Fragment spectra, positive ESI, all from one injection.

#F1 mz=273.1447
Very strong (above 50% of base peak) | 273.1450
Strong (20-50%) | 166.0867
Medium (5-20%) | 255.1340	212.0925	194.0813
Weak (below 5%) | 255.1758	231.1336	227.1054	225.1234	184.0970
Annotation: The ion is C12H21N2O5+. (p = 0.99). Retention 55 s.
Assigned peaks: m/z 166.0867 C9H12NO2+ loss of C3H9NO3; m/z 184.0970 C9H14NO3+ loss of C3H7NO2; m/z 194.0813 C10H12NO3+ loss of C2H9NO2; m/z 212.0925 C10H14NO4+ loss of C2H7NO; m/z 225.1234 C11H17N2O3+ loss of CH4O2; m/z 231.1336 C10H19N2O4+ loss of C2H2O; m/z 255.1340 C12H19N2O4+ loss of H2O; m/z 273.1450 C12H21N2O5+ (precursor)

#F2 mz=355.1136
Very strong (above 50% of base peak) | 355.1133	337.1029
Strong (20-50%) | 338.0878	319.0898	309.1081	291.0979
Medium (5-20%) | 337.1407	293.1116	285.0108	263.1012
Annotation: C15H19N2O8+; most likely C15H18N2O8 as [M+H]+. No structure assigned. (p = 0.85). Retention 67 s.
Assigned peaks: m/z 291.0979 C14H15N2O5+ loss of CH2O2 + H2O; m/z 309.1081 C14H17N2O6+ loss of CH2O2; m/z 337.1029 C15H17N2O7+ loss of H2O; m/z 338.0878 C15H16NO8+ loss of NH3; m/z 355.1133 C15H19N2O8+ (precursor)

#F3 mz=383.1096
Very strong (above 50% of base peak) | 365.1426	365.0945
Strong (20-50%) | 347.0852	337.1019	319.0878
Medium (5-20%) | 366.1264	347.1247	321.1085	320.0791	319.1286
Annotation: Not annotated. Retention 68 s.

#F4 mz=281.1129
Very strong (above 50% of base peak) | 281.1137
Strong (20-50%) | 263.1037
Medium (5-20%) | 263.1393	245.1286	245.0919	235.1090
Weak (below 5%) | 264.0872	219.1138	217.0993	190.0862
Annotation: The ion is C13H17N2O5+. (p = 1.00). Retention 72 s.
Assigned peaks: m/z 190.0862 C11H12NO2+ loss of C2H5NO3; m/z 219.1138 C12H15N2O2+ loss of CH2O3; m/z 235.1090 C12H15N2O3+ loss of CH2O2; m/z 245.0919 C13H13N2O3+ loss of 2 H2O; m/z 263.1037 C13H15N2O4+ loss of H2O; m/z 264.0872 C13H14NO5+ loss of NH3; m/z 281.1137 C13H17N2O5+ (precursor)

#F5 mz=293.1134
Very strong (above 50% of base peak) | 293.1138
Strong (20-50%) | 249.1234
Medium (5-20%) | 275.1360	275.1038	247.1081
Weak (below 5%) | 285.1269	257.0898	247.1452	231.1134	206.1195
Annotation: The ion is C14H17N2O5+. (p = 0.99). Retention 78 s.
Assigned peaks: m/z 231.1134 C13H15N2O2+ loss of CH2O3; m/z 247.1081 C13H15N2O3+ loss of CH2O2; m/z 249.1234 C13H17N2O3+ loss of CO2; m/z 275.1038 C14H15N2O4+ loss of H2O; m/z 293.1138 C14H17N2O5+ (precursor)

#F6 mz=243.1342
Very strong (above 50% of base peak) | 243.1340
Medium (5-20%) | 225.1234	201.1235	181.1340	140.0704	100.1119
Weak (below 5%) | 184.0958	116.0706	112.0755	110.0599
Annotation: C11H19N2O4+; most likely C11H18N2O4 as [M+H]+. No structure assigned. Likely class: Carboxylic acids and derivatives. (p = 0.82). Retention 79 s.
Assigned peaks: m/z 100.1119 C6H14N+ loss of C5H5NO4; m/z 110.0599 C6H8NO+ loss of C5H11NO3; m/z 112.0755 C6H10NO+ loss of C5H9NO3; m/z 116.0706 C5H10NO2+ loss of C6H9NO2; m/z 140.0704 C7H10NO2+ loss of C4H9NO2; m/z 181.1340 C10H17N2O+ loss of CH2O3; m/z 201.1235 C9H17N2O3+ loss of C2H2O; m/z 225.1234 C11H17N2O3+ loss of H2O; m/z 243.1340 C11H19N2O4+ (precursor)

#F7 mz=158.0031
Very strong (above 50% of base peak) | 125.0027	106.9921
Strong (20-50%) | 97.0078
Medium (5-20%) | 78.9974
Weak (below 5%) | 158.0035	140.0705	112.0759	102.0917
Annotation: Unassigned. Retention 118 s.

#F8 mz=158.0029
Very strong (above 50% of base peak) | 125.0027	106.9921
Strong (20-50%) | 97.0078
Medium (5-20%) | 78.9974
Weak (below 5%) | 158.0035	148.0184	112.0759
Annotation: Unknown. Retention 129 s.

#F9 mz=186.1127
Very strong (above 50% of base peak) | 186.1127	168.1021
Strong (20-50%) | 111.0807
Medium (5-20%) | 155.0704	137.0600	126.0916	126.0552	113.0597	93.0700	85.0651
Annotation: The ion is C9H16NO3+. (p = 1.00). Retention 144 s.
Assigned peaks: m/z 85.0651 C5H9O+ loss of C4H7NO2; m/z 93.0700 C7H9+ loss of C2H7NO3; m/z 111.0807 C7H11O+ loss of C2H5NO2; m/z 113.0597 C6H9O2+ loss of C3H7NO; m/z 126.0552 C6H8NO2+ loss of C3H8O; m/z 126.0916 C7H12NO+ loss of C2H4O2; m/z 137.0600 C8H9O2+ loss of CH7NO; m/z 155.0704 C8H11O3+ loss of CH5N; m/z 168.1021 C9H14NO2+ loss of H2O; m/z 186.1127 C9H16NO3+ (precursor)

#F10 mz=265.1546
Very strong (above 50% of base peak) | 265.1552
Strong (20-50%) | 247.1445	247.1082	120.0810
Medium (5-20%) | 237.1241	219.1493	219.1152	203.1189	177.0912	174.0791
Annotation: The ion is C14H21N2O3+. (p = 0.99). Retention 180 s.
Assigned peaks: m/z 120.0810 C8H10N+ loss of C6H11NO3; m/z 174.0791 C10H10N2O+•; m/z 177.0912 C11H13O2+ loss of C3H8N2O; m/z 203.1189 C12H15N2O+ loss of C2H6O2; m/z 219.1493 C13H19N2O+ loss of CH2O2; m/z 237.1241 C12H17N2O3+ loss of C2H4; m/z 247.1445 C14H19N2O2+ loss of H2O; m/z 265.1552 C14H21N2O3+ (precursor)

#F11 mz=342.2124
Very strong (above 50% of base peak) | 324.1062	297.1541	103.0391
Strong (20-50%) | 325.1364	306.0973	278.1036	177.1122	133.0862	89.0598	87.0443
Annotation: C14H32NO8+; most likely C14H28O8 as [M+NH4]+. No structure assigned. (p = 0.91). Retention 181 s.
Assigned peaks: m/z 87.0443 C4H7O2+; m/z 89.0598 C4H9O2+; m/z 103.0391 C4H7O3+; m/z 133.0862 C6H13O3+; m/z 177.1122 C8H17O4+ loss of C6H15NO4; m/z 297.1541 C12H25O8+ loss of C2H7N

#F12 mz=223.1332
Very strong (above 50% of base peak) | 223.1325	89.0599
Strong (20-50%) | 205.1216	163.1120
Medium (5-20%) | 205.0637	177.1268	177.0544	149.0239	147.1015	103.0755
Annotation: C13H19O3+; most likely C13H18O3 as [M+H]+. No structure assigned. (p = 0.94). Retention 194 s.
Assigned peaks: m/z 103.0755 C5H11O2+ loss of C8H8O; m/z 147.1015 C7H15O3+ loss of C6H4; m/z 163.1120 C11H15O+ loss of C2H4O2; m/z 177.1268 C12H17O+ loss of CH2O2; m/z 223.1325 C13H19O3+ (precursor)

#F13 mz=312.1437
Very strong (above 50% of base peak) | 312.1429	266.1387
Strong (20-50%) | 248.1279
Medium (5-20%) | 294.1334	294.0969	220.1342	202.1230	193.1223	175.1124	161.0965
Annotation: C15H22NO6+; most likely C15H21NO6 as [M+H]+. No structure assigned. (p = 0.99). Retention 206 s.
Assigned peaks: m/z 161.0965 C11H13O+ loss of C4H9NO5; m/z 175.1124 C12H15O+ loss of C3H7NO5; m/z 193.1223 C12H17O2+ loss of C3H5NO4; m/z 202.1230 C13H16NO+ loss of C2H6O5; m/z 220.1342 C13H18NO2+ loss of C2H4O4; m/z 248.1279 C14H18NO3+ loss of CH2O2 + H2O; m/z 266.1387 C14H20NO4+ loss of CH2O2; m/z 294.1334 C15H20NO5+ loss of H2O; m/z 312.1429 C15H22NO6+ (precursor)
Ranked candidates for C15H21NO6 [M+H]+: Domoic acid, CC(=CC=CC(C)C(=O)O)C1CNC(C(=O)O)C1CC(=O)O (11%); none of these (89%)

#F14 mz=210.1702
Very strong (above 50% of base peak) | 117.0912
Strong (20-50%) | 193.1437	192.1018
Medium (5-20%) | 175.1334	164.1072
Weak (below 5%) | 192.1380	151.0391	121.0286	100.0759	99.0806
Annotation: C9H24NO4+; most likely C9H20O4 as [M+NH4]+. No structure assigned. (p = 0.96). Retention 210 s.
Assigned peaks: m/z 99.0806 C6H11O+ loss of C3H13NO3; m/z 117.0912 C6H13O2+ loss of C3H11NO2; m/z 175.1334 C9H19O3+ loss of H2O + NH3; m/z 193.1437 C9H21O4+ loss of NH3
Ranked candidates for C9H20O4 [M+NH4]+: 1-[2-(2-hydroxypropoxy)propoxy]propan-2-ol, CC(O)COCC(C)OCC(C)O (12%); 3-[3-(3-hydroxypropoxy)propoxy]propan-1-ol, OCCCOCCCOCCCO (8%); none of these (80%)

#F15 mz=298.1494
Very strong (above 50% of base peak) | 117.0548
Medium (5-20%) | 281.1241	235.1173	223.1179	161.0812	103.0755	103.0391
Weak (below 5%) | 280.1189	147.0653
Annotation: The ion is C11H24NO8+. (p = 1.00). Retention 211 s.
Assigned peaks: m/z 103.0391 C4H7O3+ loss of C7H17NO5; m/z 103.0755 C5H11O2+ loss of C6H13NO6; m/z 117.0548 C5H9O3+ loss of C6H15NO5; m/z 161.0812 C7H13O4+ loss of C4H11NO4; m/z 223.1179 C9H19O6+ loss of C2H5NO2; m/z 235.1173 C10H19O6+ loss of CH5NO2; m/z 281.1241 C11H21O8+ loss of NH3

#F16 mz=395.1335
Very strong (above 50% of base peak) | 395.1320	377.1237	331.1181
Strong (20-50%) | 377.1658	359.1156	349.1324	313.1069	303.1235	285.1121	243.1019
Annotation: The ion is C19H23O9+. This ion alone may not settle the call. (p = 0.91). Retention 215 s.
Assigned peaks: m/z 243.1019 C15H15O3+ loss of C4H8O6; m/z 285.1121 C17H17O4+ loss of C2H6O5; m/z 303.1235 C17H19O5+ loss of C2H4O4; m/z 313.1069 C18H17O5+ loss of CH6O4; m/z 331.1181 C18H19O6+ loss of CH2O2 + H2O; m/z 377.1237 C19H21O8+ loss of H2O; m/z 395.1320 C19H23O9+ (precursor)

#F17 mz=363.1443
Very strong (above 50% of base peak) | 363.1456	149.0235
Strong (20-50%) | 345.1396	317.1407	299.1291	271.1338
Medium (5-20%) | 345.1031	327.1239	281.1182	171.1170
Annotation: The ion is C19H23O7+. May be an in-source fragment. (p = 0.99). Retention 262 s.
Assigned peaks: m/z 149.0235 C8H5O3+; m/z 171.1170 C13H15+ loss of C6H8O7; m/z 271.1338 C17H19O3+ loss of C2H4O4; m/z 281.1182 C18H17O3+ loss of CH6O4; m/z 299.1291 C18H19O4+ loss of CH2O2 + H2O; m/z 327.1239 C19H19O5+ loss of 2 H2O; m/z 363.1456 C19H23O7+ (precursor)

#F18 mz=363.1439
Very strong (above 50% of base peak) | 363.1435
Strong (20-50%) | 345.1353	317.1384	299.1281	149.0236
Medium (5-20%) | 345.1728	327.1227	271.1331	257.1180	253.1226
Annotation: The ion is C19H23O7+. (p = 0.99). Retention 286 s.
Assigned peaks: m/z 149.0236 C8H5O3+; m/z 253.1226 C17H17O2+ loss of C2H6O5; m/z 257.1180 C16H17O3+ loss of C3H6O4; m/z 271.1331 C17H19O3+ loss of C2H4O4; m/z 299.1281 C18H19O4+ loss of CH2O2 + H2O; m/z 317.1384 C18H21O5+ loss of CH2O2; m/z 327.1227 C19H19O5+ loss of 2 H2O; m/z 363.1435 C19H23O7+ (precursor)

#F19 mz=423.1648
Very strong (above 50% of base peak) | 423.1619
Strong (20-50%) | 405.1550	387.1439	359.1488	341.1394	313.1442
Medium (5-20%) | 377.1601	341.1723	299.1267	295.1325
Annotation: Not annotated. Retention 306 s.

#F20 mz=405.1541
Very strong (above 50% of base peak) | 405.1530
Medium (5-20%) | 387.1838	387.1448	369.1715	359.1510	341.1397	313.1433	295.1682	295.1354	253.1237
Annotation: The ion is C21H25O8+. (p = 0.97). Retention 321 s.
Assigned peaks: m/z 253.1237 C17H17O2+ loss of C4H8O6; m/z 313.1433 C19H21O4+ loss of C2H4O4; m/z 341.1397 C20H21O5+ loss of CH2O2 + H2O; m/z 387.1448 C21H23O7+ loss of H2O; m/z 405.1530 C21H25O8+ (precursor)

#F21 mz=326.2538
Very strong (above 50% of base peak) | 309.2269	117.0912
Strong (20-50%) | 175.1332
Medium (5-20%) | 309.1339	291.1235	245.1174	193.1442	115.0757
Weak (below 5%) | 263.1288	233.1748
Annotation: C15H36NO6+; most likely C15H32O6 as [M+NH4]+. No structure assigned. Likely class: Organooxygen compounds. (p = 0.99). Retention 327 s.
Assigned peaks: m/z 115.0757 C6H11O2+; m/z 117.0912 C6H13O2+; m/z 175.1332 C9H19O3+ loss of C6H17NO3; m/z 193.1442 C9H21O4+ loss of C6H15NO2; m/z 233.1748 C12H25O4+ loss of C3H11NO2; m/z 309.2269 C15H33O6+ loss of NH3

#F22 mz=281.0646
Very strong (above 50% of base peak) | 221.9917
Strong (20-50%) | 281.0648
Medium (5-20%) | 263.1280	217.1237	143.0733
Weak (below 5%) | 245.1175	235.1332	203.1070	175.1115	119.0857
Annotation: The ion is C13H18BrN2+. (p = 0.99). Retention 327 s.
Assigned peaks: m/z 143.0733 C10H9N+•; m/z 221.9917 C10H9BrN+ loss of C3H9N; m/z 281.0648 C13H18BrN2+ (precursor)
Ranked candidates for C13H18BrN2 [M]+: 2-(5-bromo-1H-indol-3-yl)ethyl-trimethylazanium, C[N+](C)(C)CCc1c[nH]c2ccc(Br)cc12 (7%); C[N+](C)(C)CCc1c[nH]c2cc(Br)ccc12 (in silico) (6%); none of these (87%)

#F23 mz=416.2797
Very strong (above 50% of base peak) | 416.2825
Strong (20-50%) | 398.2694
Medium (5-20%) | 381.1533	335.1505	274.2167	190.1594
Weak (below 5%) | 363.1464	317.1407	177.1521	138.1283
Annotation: C25H38NO4+; most likely C25H37NO4 as [M+H]+. No structure assigned. (p = 0.77). Retention 329 s.
Assigned peaks: m/z 138.1283 C9H16N+; m/z 177.1521 C12H19N+•; m/z 190.1594 C13H20N+; m/z 274.2167 C18H28NO+ loss of C7H10O3; m/z 398.2694 C25H36NO3+ loss of H2O; m/z 416.2825 C25H38NO4+ (precursor)
Ranked candidates for C25H37NO4 [M+H]+: Phomacin C, CC1=CC2C=C(C)C(C)C3C(CC(C)C)NC(=O)C23C(=O)C=CC(O)CC(CO)C1 (9%); Cytochrysin B, CC1=CC2C=C(C)C(C)C3C(CC(C)C)NC(=O)C23OC(=O)C=CC(O)CC(C)C1 (4%); none of these (87%)

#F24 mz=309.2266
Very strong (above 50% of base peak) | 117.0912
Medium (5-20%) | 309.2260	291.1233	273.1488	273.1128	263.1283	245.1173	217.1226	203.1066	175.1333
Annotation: C15H33O6+; most likely C15H32O6 as [M+H]+. No structure assigned. (p = 0.98). Retention 330 s.
Assigned peaks: m/z 117.0912 C6H13O2+ loss of C9H20O4; m/z 175.1333 C9H19O3+ loss of C6H14O3; m/z 309.2260 C15H33O6+ (precursor)

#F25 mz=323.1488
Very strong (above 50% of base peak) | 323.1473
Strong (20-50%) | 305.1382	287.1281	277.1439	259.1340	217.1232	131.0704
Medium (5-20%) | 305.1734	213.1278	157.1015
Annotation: No confident match or formula. Retention 340 s.

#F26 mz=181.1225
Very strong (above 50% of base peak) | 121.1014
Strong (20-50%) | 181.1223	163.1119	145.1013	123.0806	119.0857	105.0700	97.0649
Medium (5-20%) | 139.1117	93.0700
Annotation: The ion is C11H17O2+. May be an in-source fragment. (p = 1.00). Retention 366 s.
Assigned peaks: m/z 93.0700 C7H9+ loss of C4H8O2; m/z 97.0649 C6H9O+ loss of C5H8O; m/z 105.0700 C8H9+ loss of C3H8O2; m/z 119.0857 C9H11+ loss of C2H6O2; m/z 121.1014 C9H13+ loss of C2H4O2; m/z 123.0806 C8H11O+ loss of C3H6O; m/z 139.1117 C9H15O+ loss of C2H2O; m/z 145.1013 C11H13+ loss of 2 H2O; m/z 163.1119 C11H15O+ loss of H2O; m/z 181.1223 C11H17O2+ (precursor)

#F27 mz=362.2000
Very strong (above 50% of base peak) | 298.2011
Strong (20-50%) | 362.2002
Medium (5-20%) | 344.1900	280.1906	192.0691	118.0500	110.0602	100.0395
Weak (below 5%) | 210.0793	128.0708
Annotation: Ion formula probably C17H32NO5S+. This ion alone may not settle the call. (p = 0.81). Retention 372 s.
Assigned peaks: m/z 100.0395 C4H6NO2+; m/z 110.0602 C6H8NO+; m/z 118.0500 C4H8NO3+; m/z 128.0708 C6H10NO2+; m/z 192.0691 C7H14NO3S+ loss of C10H18O2; m/z 210.0793 C7H16NO4S+ loss of C10H16O; m/z 280.1906 C16H26NO3+ loss of CH6O2S; m/z 298.2011 C16H28NO4+ loss of CH4OS; m/z 344.1900 C17H30NO4S+ loss of H2O; m/z 362.2002 C17H32NO5S+ (precursor)

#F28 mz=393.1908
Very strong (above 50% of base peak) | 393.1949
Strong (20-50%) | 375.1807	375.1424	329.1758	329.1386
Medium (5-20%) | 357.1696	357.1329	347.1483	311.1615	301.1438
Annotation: No confident match or formula. Retention 381 s.

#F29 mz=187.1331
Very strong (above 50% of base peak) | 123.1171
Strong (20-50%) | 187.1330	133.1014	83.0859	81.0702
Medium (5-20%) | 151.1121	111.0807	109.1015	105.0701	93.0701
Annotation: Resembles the [M+H]+ spectrum of 3-hydroxy-8-undecenoic acid (CCC=CCCCCC(O)CC(=O)O, m/z 201.1485); the precursor differs by -CH2. 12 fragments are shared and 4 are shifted. So [M+H]+ of C10H18O3. The scaffold is a hypothesis. Retention 383 s.
Assigned peaks: m/z 81.0702 C6H9+ loss of C4H10O3; m/z 83.0859 C6H11+ loss of C4H8O3; m/z 93.0701 C7H9+ loss of C3H10O3; m/z 105.0701 C8H9+ loss of C2H10O3; m/z 109.1015 C8H13+ loss of C2H6O3; m/z 123.1171 C9H15+ loss of CH2O2 + H2O; m/z 133.1014 C10H13+ loss of 3 H2O; m/z 151.1121 C10H15O+ loss of 2 H2O; m/z 187.1330 C10H19O3+ (precursor)

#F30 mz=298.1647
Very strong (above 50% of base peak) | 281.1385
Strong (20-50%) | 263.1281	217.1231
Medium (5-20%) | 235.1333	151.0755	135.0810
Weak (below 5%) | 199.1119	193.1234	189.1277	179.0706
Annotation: C15H24NO5+; most likely C15H20O5 as [M+NH4]+. No structure assigned. (p = 0.99). Retention 384 s.
Assigned peaks: m/z 135.0810 C9H11O+ loss of C6H13NO4; m/z 151.0755 C9H11O2+ loss of C6H13NO3; m/z 217.1231 C14H17O2+ loss of CH7NO3; m/z 235.1333 C14H19O3+ loss of CH5NO2; m/z 263.1281 C15H19O4+ loss of H2O + NH3; m/z 281.1385 C15H21O5+ loss of NH3

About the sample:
Source given for the study: environmental samples
Mass spectrometer: Q-Exactive
Preparation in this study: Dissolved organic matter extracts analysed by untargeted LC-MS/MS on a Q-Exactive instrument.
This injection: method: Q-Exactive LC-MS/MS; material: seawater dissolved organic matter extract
Dataset: DOM Scripps Pier - 02162016
MassIVE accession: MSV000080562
